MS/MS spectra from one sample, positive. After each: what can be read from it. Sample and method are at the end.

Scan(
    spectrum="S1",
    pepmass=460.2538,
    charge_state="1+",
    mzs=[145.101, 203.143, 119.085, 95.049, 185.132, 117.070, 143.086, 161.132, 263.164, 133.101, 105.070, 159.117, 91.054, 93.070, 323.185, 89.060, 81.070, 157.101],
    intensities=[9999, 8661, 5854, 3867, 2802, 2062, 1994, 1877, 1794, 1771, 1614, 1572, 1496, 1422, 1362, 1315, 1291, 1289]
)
Ion C22H38NO9+, likely [M+NH4]+ of C22H34O9; structure open. It comes off at 5.0 min.
Peak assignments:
  81.070: C6H9+
  89.060: C4H9O2+
  91.054: C7H7+
  93.070: C7H9+
  95.049: C6H7O+
  105.070: C8H9+
  117.070: C9H9+
  119.085: C9H11+
  143.086: C11H11+
  145.101: C11H13+
  157.101: C12H13+
  159.117: C12H15+
  161.132: C12H17+
  185.132: C14H17+
  203.143: C14H19O+
  263.164: C16H23O3+
  323.185: C18H27O5+

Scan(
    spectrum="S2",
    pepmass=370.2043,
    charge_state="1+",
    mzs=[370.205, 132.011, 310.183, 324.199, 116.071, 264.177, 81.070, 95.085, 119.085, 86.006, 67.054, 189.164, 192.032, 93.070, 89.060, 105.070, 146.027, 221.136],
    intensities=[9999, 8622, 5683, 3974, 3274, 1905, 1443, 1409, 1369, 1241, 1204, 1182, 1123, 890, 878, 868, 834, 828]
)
Ion C19H32NO4S+, likely [M+H]+ of C19H31NO4S; structure open. It comes off at 5.1 min.
Peak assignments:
  67.054: C5H7+
  81.070: C6H9+
  86.006: C3H4NS+
  93.070: C7H9+
  95.085: C7H11+
  105.070: C8H9+
  116.071: C5H10NO2+
  119.085: C9H11+
  132.011: C4H6NO2S+
  146.027: C5H8NO2S+
  189.164: C14H21+
  192.032: C6H10NO4S+
  264.177: C16H26NS+
  310.183: C17H28NO2S+
  324.199: C18H30NO2S+
  370.205: precursor

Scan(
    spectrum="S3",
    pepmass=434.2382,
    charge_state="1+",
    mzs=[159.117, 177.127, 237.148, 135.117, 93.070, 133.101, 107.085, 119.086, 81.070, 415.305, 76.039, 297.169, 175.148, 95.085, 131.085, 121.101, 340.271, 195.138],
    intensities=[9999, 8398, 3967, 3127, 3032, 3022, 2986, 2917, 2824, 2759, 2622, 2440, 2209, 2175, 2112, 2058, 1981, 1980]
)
Composition C20H36NO9+; not identified further. It comes off at 5.0 min.
Peak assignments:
  81.070: C6H9+
  93.070: C7H9+
  95.085: C7H11+
  107.085: C8H11+
  119.086: C9H11+
  121.101: C9H13+
  131.085: C10H11+
  135.117: C10H15+
  159.117: C12H15+
  175.148: C13H19+
  177.127: C12H17O+
  195.138: C12H19O2+
  237.148: C14H21O3+
  297.169: C16H25O5+

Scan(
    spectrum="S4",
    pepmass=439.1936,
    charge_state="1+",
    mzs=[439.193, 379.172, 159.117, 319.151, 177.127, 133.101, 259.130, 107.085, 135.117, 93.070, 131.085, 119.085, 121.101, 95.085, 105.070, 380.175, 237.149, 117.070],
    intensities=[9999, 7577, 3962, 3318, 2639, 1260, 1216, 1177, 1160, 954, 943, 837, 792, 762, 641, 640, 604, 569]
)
Ion C20H32NaO9+, likely [M+Na]+ of C20H32O9; structure open. It comes off at 5.0 min.
Peak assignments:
  93.070: C7H9+
  95.085: C7H11+
  105.070: C8H9+
  107.085: C8H11+
  117.070: C9H9+
  119.085: C9H11+
  121.101: C9H13+
  131.085: C10H11+
  135.117: C10H15+
  159.117: C12H15+
  177.127: C12H17O+
  237.149: C14H21O3+
  259.130: C14H20NaO3+
  319.151: C16H24NaO5+
  379.172: C18H28NaO7+
  439.193: precursor

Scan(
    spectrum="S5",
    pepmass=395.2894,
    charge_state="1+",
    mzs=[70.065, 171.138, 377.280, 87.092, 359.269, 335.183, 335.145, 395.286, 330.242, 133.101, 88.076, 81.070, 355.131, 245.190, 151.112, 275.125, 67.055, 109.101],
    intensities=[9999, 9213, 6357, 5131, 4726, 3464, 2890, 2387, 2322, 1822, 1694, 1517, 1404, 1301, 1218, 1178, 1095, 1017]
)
Ion C22H39N2O4+, likely [M+H]+ of C22H38N2O4; structure open. It comes off at 5.1 min.
Peak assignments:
  67.055: C5H7+
  70.065: C4H8N+
  81.070: C6H9+
  87.092: C4H11N2+
  88.076: C4H10NO+
  109.101: C8H13+
  151.112: C10H15O+
  171.138: C10H19O2+
  245.190: C17H25O+
  330.242: C21H32NO2+
  359.269: C22H35N2O2+
  377.280: C22H37N2O3+
  395.286: precursor

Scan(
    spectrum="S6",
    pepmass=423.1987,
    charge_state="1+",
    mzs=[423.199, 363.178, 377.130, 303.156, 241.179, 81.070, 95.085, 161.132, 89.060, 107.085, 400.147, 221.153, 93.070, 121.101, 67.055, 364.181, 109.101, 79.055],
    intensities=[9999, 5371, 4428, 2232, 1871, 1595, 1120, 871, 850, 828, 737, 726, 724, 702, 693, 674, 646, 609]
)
Ion C20H32NaO8+, likely [M+Na]+ of C20H32O8; structure open. It comes off at 5.0 min.
Peak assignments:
  67.055: C5H7+
  79.055: C6H7+
  81.070: C6H9+
  89.060: C4H9O2+
  93.070: C7H9+
  95.085: C7H11+
  107.085: C8H11+
  109.101: C8H13+
  121.101: C9H13+
  161.132: C12H17+
  221.153: C14H21O2+
  241.179: C14H25O3+
  303.156: C16H24NaO4+
  363.178: C18H28NaO6+
  423.199: precursor

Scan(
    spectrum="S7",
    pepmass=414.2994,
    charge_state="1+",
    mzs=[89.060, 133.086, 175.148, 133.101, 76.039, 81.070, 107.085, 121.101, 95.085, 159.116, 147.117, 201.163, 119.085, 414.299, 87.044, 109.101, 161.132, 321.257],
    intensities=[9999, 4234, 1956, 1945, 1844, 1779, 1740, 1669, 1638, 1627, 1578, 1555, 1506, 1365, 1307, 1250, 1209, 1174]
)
Composition C26H40NO3+; not identified further. Class: Steroids and steroid derivatives. It comes off at 5.0 min.
Peak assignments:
  76.039: C2H6NO2+
  81.070: C6H9+
  87.044: C4H7O2+
  95.085: C7H11+
  107.085: C8H11+
  109.101: C8H13+
  119.085: C9H11+
  121.101: C9H13+
  147.117: C11H15+
  159.116: C12H15+
  161.132: C12H17+
  175.148: C13H19+
  201.163: C15H21+
  321.257: C24H33+
  414.299: precursor

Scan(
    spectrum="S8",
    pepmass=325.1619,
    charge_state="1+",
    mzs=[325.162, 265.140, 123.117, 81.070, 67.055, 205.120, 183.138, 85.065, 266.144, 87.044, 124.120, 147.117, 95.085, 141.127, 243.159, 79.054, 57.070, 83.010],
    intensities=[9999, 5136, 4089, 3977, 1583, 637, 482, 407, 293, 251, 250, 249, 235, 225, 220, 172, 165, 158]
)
Ion C15H26NaO6+, likely [M+Na]+ of C15H26O6; structure open. Class: Carboxylic acids and derivatives. It comes off at 5.1 min.
Peak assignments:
  67.055: C5H7+
  81.070: C6H9+
  85.065: C5H9O+
  87.044: C4H7O2+
  95.085: C7H11+
  123.117: C9H15+
  141.127: C9H17O+
  147.117: C11H15+
  183.138: C11H19O2+
  205.120: C11H18NaO2+
  243.159: C13H23O4+
  265.140: C13H22NaO4+
  325.162: precursor
Chance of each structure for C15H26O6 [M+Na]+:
  (3,6-diacetyloxy-2,4-dimethylheptyl) acetate, CC(=O)OCC(C)C(OC(C)=O)C(C)CC(C)OC(C)=O, p=0.05
  [(3R,4S,6R)-4,6-diacetyloxy-7-methyloctan-3-yl] acetate, CCC(OC(C)=O)C(CC(OC(C)=O)C(C)C)OC(C)=O, p=0.04
  CCCCCC(OC(C)=O)C(CCOC(C)=O)OC(C)=O (in silico), p=0.03
  something else, p=0.88

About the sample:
Source: Homo sapiens
MS platform: Q Exactive
Study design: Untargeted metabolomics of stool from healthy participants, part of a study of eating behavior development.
Sample: method: C18 RP-UHPLC, Q Exactive, positive mode; material: stool; extract: ethanol-water (9:1); clinical group: healthy
Dataset: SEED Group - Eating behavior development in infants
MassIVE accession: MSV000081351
